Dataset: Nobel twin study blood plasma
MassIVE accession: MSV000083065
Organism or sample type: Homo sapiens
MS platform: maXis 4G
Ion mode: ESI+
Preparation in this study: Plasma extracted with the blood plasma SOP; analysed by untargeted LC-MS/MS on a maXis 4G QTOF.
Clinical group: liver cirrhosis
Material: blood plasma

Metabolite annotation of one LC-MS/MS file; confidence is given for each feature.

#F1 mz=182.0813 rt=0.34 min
#1 136.075: 999 "C8H10NO+ (CH2O2 lost)"
#2 165.055: 897 "C9H9O3+ (NH3 lost)"
#3 182.081: 659 "C9H12NO3+ precursor"
#4 123.043: 224 "C7H7O2+ (C2H5NO lost)"
#5 119.049: 189 "C8H7O+ (CH5NO2 lost)"
#6 137.078: 89
#7 147.043: 86 "C9H7O2+ (H2O + NH3 lost)"
#8 141.961: 40
#9 159.971: 37
#10 166.056: 31
#11 91.038: 29
#12 95.049: 29
#13 91.059: 25
#14 167.063: 21
[M+H]+, C9H11NO3, NC(Cc1ccc(O)cc1)C(=O)O, Tyrosine [level 2]

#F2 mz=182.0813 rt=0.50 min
#1 136.075: 999 "C8H10NO+ (CH2O2 lost)"
#2 182.081: 893 "C9H12NO3+ precursor"
#3 165.055: 872 "C9H9O3+ (NH3 lost)"
#4 123.043: 192 "C7H7O2+ (C2H5NO lost)"
#5 119.048: 152
#6 147.044: 128 "C9H7O2+ (H2O + NH3 lost)"
#7 159.969: 96
#8 166.057: 87
#9 137.079: 85
#10 91.053: 68 "C7H7+ (C2H5NO3 lost)"
#11 141.958: 59
#12 97.969: 31
[M+H]+ of Tyrosine (C9H11NO3); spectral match. NC(Cc1ccc(O)cc1)C(=O)O

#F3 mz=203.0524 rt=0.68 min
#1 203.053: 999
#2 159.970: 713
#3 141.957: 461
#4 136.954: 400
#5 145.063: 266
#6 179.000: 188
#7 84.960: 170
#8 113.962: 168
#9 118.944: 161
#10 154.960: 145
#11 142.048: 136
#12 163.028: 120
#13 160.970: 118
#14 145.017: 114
Not annotated.

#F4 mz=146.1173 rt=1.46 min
#1 100.112: 999 "C6H14N+ (CH2O2 lost)"
#2 146.118: 471 "C7H16NO2+ precursor"
#3 129.054: 64
#4 83.086: 56 "C6H11+ (CH5NO2 lost)"
#5 143.045: 44
#6 99.045: 40
#7 84.079: 37
#8 85.027: 37
#9 127.054: 37
#10 117.070: 33
#11 118.067: 30
#12 115.053: 28
Composition C7H16NO2+; not identified further.

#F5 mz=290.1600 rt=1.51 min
#1 290.160: 999 "C13H24NO6+ precursor"
#2 85.028: 252 "C4H5O2+"
#3 129.055: 130 "C6H9O3+"
#4 213.076: 118 "C10H13O5+ (C3H11NO lost)"
#5 231.086: 108 "C10H15O6+ (C3H9N lost)"
#6 101.061: 92
#7 103.037: 25
#8 282.992: 23
#9 133.082: 18
#10 200.121: 18
#11 195.049: 17
#12 199.090: 16
#13 155.051: 15
#14 86.032: 15
acylcarnitine; CAR 6:1;O2; C13H23NO6; [M+H]+.

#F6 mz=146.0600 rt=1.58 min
#1 146.060: 999 "C9H8NO+ precursor"
#2 118.065: 582 "C8H8N+ (CO lost)"
#3 117.058: 118 "C8H7N+•"
#4 100.111: 67
#5 130.049: 61
#6 99.045: 51
#7 91.052: 26
#8 119.036: 25
#9 117.002: 25
#10 84.046: 23
#11 103.957: 23
#12 122.017: 23
#13 137.005: 22
#14 127.041: 22
Composition C9H8NO+; not identified further.

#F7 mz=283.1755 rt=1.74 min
#1 89.060: 999 "C4H9O2+"
#2 283.176: 940 "C12H27O7+ precursor"
#3 133.085: 726 "C6H13O3+"
#4 177.111: 340 "C8H17O4+"
#5 239.150: 66
#6 134.088: 51
#7 195.124: 42
#8 151.091: 28
#9 248.800: 28
#10 230.112: 27
#11 245.038: 26
#12 116.979: 26
#13 260.090: 26
#14 153.052: 25
[M+H]+ of Hexaethylene glycol (C12H26O7); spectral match. OCCOCCOCCOCCOCCOCCO

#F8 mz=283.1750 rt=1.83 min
#1 283.176: 999 "C12H27O7+ precursor"
#2 89.059: 772 "C4H9O2+"
#3 133.086: 702 "C6H13O3+"
#4 177.112: 290 "C8H17O4+"
#5 239.149: 67 "C10H23O6+ (C2H4O lost)"
#6 195.123: 54 "C8H19O5+ (C4H8O2 lost)"
#7 134.088: 52
#8 178.116: 48
#9 221.140: 23
#10 87.043: 22 "C4H7O2+"
#11 90.058: 17
[M+H]+, C12H26O7, OCCOCCOCCOCCOCCOCCO, Hexaethylene glycol [level 2]

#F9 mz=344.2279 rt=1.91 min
#1 327.201: 999 "C14H31O8+ (NH3 lost)"
#2 89.059: 275 "C4H9O2+"
#3 133.086: 233 "C6H13O3+"
#4 177.112: 132 "C8H17O4+"
#5 344.229: 122 "C14H34NO8+ precursor"
#6 328.204: 93
#7 239.152: 29
#8 221.139: 28
#9 283.175: 25
#10 329.207: 23
Best structure, with high confidence: heptaethylene glycol, OCCOCCOCCOCCOCCOCCOCCO (C14H30O8, [M+NH4]+). Likely class: Organooxygen compounds.
Chance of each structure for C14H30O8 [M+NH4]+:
heptaethylene glycol, OCCOCCOCCOCCOCCOCCOCCO 97%
not listed 3%

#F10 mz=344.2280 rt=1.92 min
#1 327.201: 999 "C14H31O8+ (NH3 lost)"
#2 133.086: 303 "C6H13O3+"
#3 89.059: 281 "C4H9O2+"
#4 177.113: 122 "C8H17O4+"
#5 344.231: 113 "C14H34NO8+ precursor"
#6 328.206: 102
#7 221.137: 26
#8 283.179: 24
#9 239.148: 21
Best structure, with high confidence: heptaethylene glycol, OCCOCCOCCOCCOCCOCCOCCO (C14H30O8, [M+NH4]+).
Chance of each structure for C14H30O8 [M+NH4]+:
heptaethylene glycol, OCCOCCOCCOCCOCCOCCOCCO 97%
not listed 3%

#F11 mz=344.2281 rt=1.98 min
#1 327.202: 999 "C14H31O8+ (NH3 lost)"
#2 89.059: 262 "C4H9O2+"
#3 133.086: 241 "C6H13O3+"
#4 328.207: 107
#5 344.228: 97 "C14H34NO8+ precursor"
#6 177.112: 92 "C8H17O4+"
#7 221.139: 22
#8 134.090: 22
#9 283.174: 21
Best structure, with high confidence: heptaethylene glycol, OCCOCCOCCOCCOCCOCCOCCO (C14H30O8, [M+NH4]+).
Chance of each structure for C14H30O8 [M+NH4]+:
heptaethylene glycol, OCCOCCOCCOCCOCCOCCOCCO 97%
not listed 3%

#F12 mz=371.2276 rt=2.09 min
#1 371.229: 999 "C16H35O9+ precursor"
#2 133.086: 781 "C6H13O3+"
#3 89.059: 639 "C4H9O2+"
#4 177.113: 417 "C8H17O4+"
#5 327.201: 75 "C14H31O8+ (C2H4O lost)"
#6 283.175: 63 "C12H27O7+ (C4H8O2 lost)"
#7 221.139: 47 "C10H21O5+"
#8 265.165: 34
#9 134.089: 30
#10 178.115: 29
#11 87.044: 27
#12 239.146: 26
#13 90.063: 22
#14 91.077: 17
Best structure, with high confidence: Octaethylene glycol, OCCOCCOCCOCCOCCOCCOCCOCCO (C16H34O9, [M+H]+). Likely class: Organooxygen compounds.
Chance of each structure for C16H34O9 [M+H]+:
Octaethylene glycol, OCCOCCOCCOCCOCCOCCOCCOCCO 90%
not listed 10%

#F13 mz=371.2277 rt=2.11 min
#1 371.228: 999 "C16H35O9+ precursor"
#2 133.086: 805 "C6H13O3+"
#3 89.059: 716 "C4H9O2+"
#4 177.112: 340 "C8H17O4+"
#5 221.140: 100
#6 283.175: 77 "C12H27O7+ (C4H8O2 lost)"
#7 327.201: 60 "C14H31O8+ (C2H4O lost)"
#8 134.088: 42
#9 265.165: 40
#10 178.113: 39
#11 87.043: 33 "C4H7O2+"
#12 131.071: 23
#13 90.063: 21
#14 195.123: 18
Best structure, with high confidence: Octaethylene glycol, OCCOCCOCCOCCOCCOCCOCCOCCO (C16H34O9, [M+H]+).
Chance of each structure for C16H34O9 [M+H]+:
Octaethylene glycol, OCCOCCOCCOCCOCCOCCOCCOCCO 90%
not listed 10%

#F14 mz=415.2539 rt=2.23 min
#1 415.254: 999 "C18H39O10+ precursor"
#2 89.059: 997 "C4H9O2+"
#3 133.086: 931 "C6H13O3+"
#4 177.112: 484 "C8H17O4+"
#5 221.139: 150 "C10H21O5+"
#6 371.227: 90 "C16H35O9+ (C2H4O lost)"
#7 327.199: 81
#8 134.090: 72
#9 265.163: 51
#10 87.043: 46 "C4H7O2+"
#11 178.116: 40
#12 90.063: 35
#13 406.193: 29
#14 107.069: 27
Composition C18H39O10+; not identified further.

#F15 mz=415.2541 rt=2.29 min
#1 415.254: 999 "C18H39O10+ precursor"
#2 133.086: 876 "C6H13O3+"
#3 89.059: 700 "C4H9O2+"
#4 177.113: 499 "C8H17O4+"
#5 221.138: 174 "C10H21O5+"
#6 371.227: 94 "C16H35O9+ (C2H4O lost)"
#7 134.089: 60
#8 327.202: 57
#9 265.166: 51
#10 178.115: 48
#11 283.176: 32
#12 90.063: 28
#13 309.192: 27
#14 239.150: 27
Composition C18H39O10+; not identified further.

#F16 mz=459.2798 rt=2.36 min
#1 133.086: 999 "C6H13O3+"
#2 459.279: 897 "C20H43O11+ precursor"
#3 89.059: 848 "C4H9O2+"
#4 177.113: 543
#5 221.139: 156
#6 103.039: 82
#7 371.226: 81 "C16H35O9+ (C4H8O2 lost)"
#8 443.209: 79
#9 283.176: 68
#10 131.070: 65 "C6H11O3+"
#11 265.161: 64
#12 87.045: 59 "C4H7O2+"
#13 178.115: 59
#14 415.254: 58 "C18H39O10+ (C2H4O lost)"
Neutral formula C20H42O11 ([M+H]+); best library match decaethylene glycol, SMILES OCCOCCOCCOCCOCCOCCOCCOCCOCCOCCO.

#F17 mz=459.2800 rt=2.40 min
#1 133.086: 999 "C6H13O3+"
#2 459.281: 987 "C20H43O11+ precursor"
#3 89.059: 946 "C4H9O2+"
#4 177.112: 572 "C8H17O4+"
#5 221.139: 173 "C10H21O5+"
#6 371.226: 67 "C16H35O9+ (C4H8O2 lost)"
#7 87.044: 65 "C4H7O2+"
#8 265.164: 63 "C12H25O6+"
#9 415.254: 57 "C18H39O10+ (C2H4O lost)"
#10 134.089: 54
#11 309.191: 53
#12 178.116: 52
#13 283.174: 41 "C12H27O7+"
#14 327.202: 40
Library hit: decaethylene glycol; C20H42O11; [M+H]+; OCCOCCOCCOCCOCCOCCOCCOCCOCCOCCO.

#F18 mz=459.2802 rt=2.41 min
#1 89.059: 999 "C4H9O2+"
#2 133.086: 966 "C6H13O3+"
#3 459.281: 941 "C20H43O11+ precursor"
#4 177.113: 583
#5 221.138: 193 "C10H21O5+"
#6 134.088: 78
#7 371.226: 62 "C16H35O9+ (C4H8O2 lost)"
#8 415.256: 59
#9 87.043: 56 "C4H7O2+"
#10 90.063: 54
#11 131.070: 51 "C6H11O3+"
#12 265.168: 47
#13 309.189: 45 "C14H29O7+"
#14 175.095: 43
[M+H]+ of decaethylene glycol (C20H42O11); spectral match. C(COCCOCCO)OCCOCCOCCOCCOCCOCCOCCO

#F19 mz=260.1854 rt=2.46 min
#1 260.185: 999 "C13H26NO4+ precursor"
#2 85.028: 578 "C4H5O2+"
#3 201.115: 115
#4 205.093: 40
#5 117.088: 34
#6 86.068: 31
#7 86.031: 29
#8 145.065: 29
#9 155.043: 29
#10 146.044: 29 "C5H8NO4+"
#11 201.065: 26
#12 109.065: 25 "C7H9O+"
#13 183.096: 25
#14 187.051: 24
Composition C13H26NO4+; not identified further. Likely class: Fatty Acyls.

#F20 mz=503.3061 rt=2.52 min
#1 503.306: 999 "C22H47O12+ precursor"
#2 133.086: 975 "C6H13O3+"
#3 89.059: 904 "C4H9O2+"
#4 177.112: 533 "C8H17O4+"
#5 221.139: 183
#6 265.164: 89 "C12H25O6+"
#7 178.116: 69
#8 134.089: 62
#9 459.280: 60
#10 131.070: 59 "C6H11O3+"
#11 309.191: 58
#12 415.258: 57
#13 90.063: 54
#14 87.044: 52 "C4H7O2+"
undecaethylene glycol, C22H46O12, [M+H]+, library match (level 2). SMILES O(CCOCCOCCOCCO)CCOCCOCCOCCOCCOCCOCCO

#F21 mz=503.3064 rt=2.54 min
#1 133.085: 999 "C6H13O3+"
#2 89.059: 849 "C4H9O2+"
#3 503.307: 840 "C22H47O12+ precursor"
#4 177.112: 473 "C8H17O4+"
#5 221.139: 208
#6 265.165: 121
#7 131.070: 70 "C6H11O3+"
#8 134.088: 70
#9 87.044: 67 "C4H7O2+"
#10 459.283: 64
#11 178.117: 56
#12 415.258: 56
#13 309.195: 41
#14 353.221: 39
Level 2: undecaethylene glycol | C22H46O12 | [M+H]+ | OCCOCCOCCOCCOCCOCCOCCOCCOCCOCCOCCO

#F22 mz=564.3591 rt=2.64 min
#1 564.360: 999 "C24H54NO13+ precursor"
#2 547.332: 686 "C24H51O13+ (NH3 lost)"
#3 133.086: 420 "C6H13O3+"
#4 89.059: 417 "C4H9O2+"
#5 548.339: 203
#6 177.113: 130 "C8H17O4+"
#7 221.137: 55 "C10H21O5+"
#8 87.044: 49 "C4H7O2+"
#9 131.071: 42
#10 549.340: 38
#11 265.163: 37 "C12H25O6+"
#12 547.262: 29
#13 175.101: 26
#14 353.217: 24
[M+NH4]+ of C24H50O13: dodecaethylene glycol, OCCOCCOCCOCCOCCOCCOCCOCCOCCOCCOCCOCCO, or an isomer much like it. Likely class: Organooxygen compounds.
Chance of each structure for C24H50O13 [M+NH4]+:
dodecaethylene glycol, OCCOCCOCCOCCOCCOCCOCCOCCOCCOCCOCCOCCO 48%
not listed 52%

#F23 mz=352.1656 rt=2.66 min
#1 120.080: 999 "C8H10N+ phenylalanine immonium"
#2 352.166: 844 "C20H22N3O3+ precursor"
#3 188.071: 657 "C11H10NO2+"
#4 205.098: 574
#5 146.060: 154 "C9H8NO+"
#6 121.083: 93
#7 189.074: 79
#8 206.101: 73
#9 175.087: 68
#10 159.091: 66 "C10H11N2+ tryptophan immonium"
#11 118.065: 46
#12 144.081: 42
#13 132.079: 38
#14 306.162: 21
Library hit: H-phe-trp-oh; C20H21N3O3; [M+H]+; NC(Cc1ccccc1)C(=O)NC(Cc1c[nH]c2ccccc12)C(=O)O.

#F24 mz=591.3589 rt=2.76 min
#1 133.086: 999 "C6H13O3+"
#2 591.360: 952 "C26H55O14+ precursor"
#3 89.059: 736 "C4H9O2+"
#4 177.112: 549 "C8H17O4+"
#5 221.139: 188
#6 103.038: 148 "C4H7O3+"
#7 131.069: 132
#8 309.192: 100
#9 265.168: 99
#10 87.043: 70 "C4H7O2+"
#11 397.240: 69
#12 503.302: 64
#13 327.208: 63
#14 175.097: 58 "C8H15O4+"
Ion C26H55O14+, likely [M+H]+ of C26H54O14; structure open. Likely class: Organooxygen compounds.
Chance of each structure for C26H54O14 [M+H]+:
HO-PEG13-OH, OCCOCCOCCOCCOCCOCCOCCOCCOCCOCCOCCOCCOCCO 30%
not listed 70%

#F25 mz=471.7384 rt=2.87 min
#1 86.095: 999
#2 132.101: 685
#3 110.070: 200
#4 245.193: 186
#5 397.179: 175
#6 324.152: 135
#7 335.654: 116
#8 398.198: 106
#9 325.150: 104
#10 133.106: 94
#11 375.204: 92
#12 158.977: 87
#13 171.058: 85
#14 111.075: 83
No confident match or formula.

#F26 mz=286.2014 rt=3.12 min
#1 286.202: 999 "C15H28NO4+ precursor"
#2 85.028: 260 "C4H5O2+"
#3 227.129: 77
#4 97.101: 16 "C7H13+"
#5 144.102: 12 "C7H14NO2+"
#6 228.132: 9
#7 86.029: 8
#8 125.096: 7
Composition C15H28NO4+; not identified further.

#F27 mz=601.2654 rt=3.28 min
#1 601.266: 999 "C33H37N4O7+ precursor"
#2 255.112: 555 "C15H15N2O2+"
#3 301.120: 430 "C19H15N3O+•"
#4 285.123: 386 "C16H17N2O3+"
#5 301.153: 214 "C17H21N2O3+"
#6 227.119: 178
#7 299.137: 139 "C14H21NO6+•"
#8 300.148: 133 "C20H18N3+"
#9 225.102: 126 "C14H13N2O+"
#10 302.118: 117
#11 224.106: 102 "C15H14NO+"
#12 411.152: 97
#13 351.131: 83 "C17H21NO7+•"
#14 210.094: 80
Ion C33H37N4O7+, likely [M+H]+ of C33H36N4O7; structure open.

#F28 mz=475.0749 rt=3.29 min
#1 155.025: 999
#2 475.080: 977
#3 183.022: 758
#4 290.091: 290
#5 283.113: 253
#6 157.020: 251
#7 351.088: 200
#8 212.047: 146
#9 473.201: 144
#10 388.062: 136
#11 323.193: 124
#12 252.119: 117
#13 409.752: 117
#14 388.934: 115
No annotation.

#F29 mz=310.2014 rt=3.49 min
#1 310.202: 999 "C17H28NO4+ precursor"
#2 85.028: 286 "C4H5O2+"
#3 251.127: 80 "C14H19O4+ (C3H9N lost)"
#4 157.049: 31 "C7H9O4+"
#5 105.069: 25 "C8H9+"
#6 149.098: 19
#7 81.069: 17 "C6H9+"
#8 121.101: 15 "C9H13+"
#9 144.101: 14 "C7H14NO2+"
#10 131.085: 10
#11 167.107: 10
#12 103.036: 9
#13 107.087: 7
#14 252.138: 7
[M+H]+ of CAR 10:3, C17H27NO4 (rule-based lipid annotation).

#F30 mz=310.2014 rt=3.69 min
#1 310.201: 999 "C17H28NO4+ precursor"
#2 85.028: 517 "C4H5O2+"
#3 141.070: 204 "C11H9+"
#4 251.133: 69
#5 93.070: 55 "C7H9+"
#6 121.099: 44
#7 149.095: 40 "C10H13O+"
#8 131.085: 40 "C10H11+"
#9 212.095: 32
#10 142.075: 31
#11 251.107: 30
#12 107.048: 29 "C7H7O+"
#13 229.093: 29
#14 107.085: 29 "C8H11+"
Composition C17H28NO4+; not identified further.
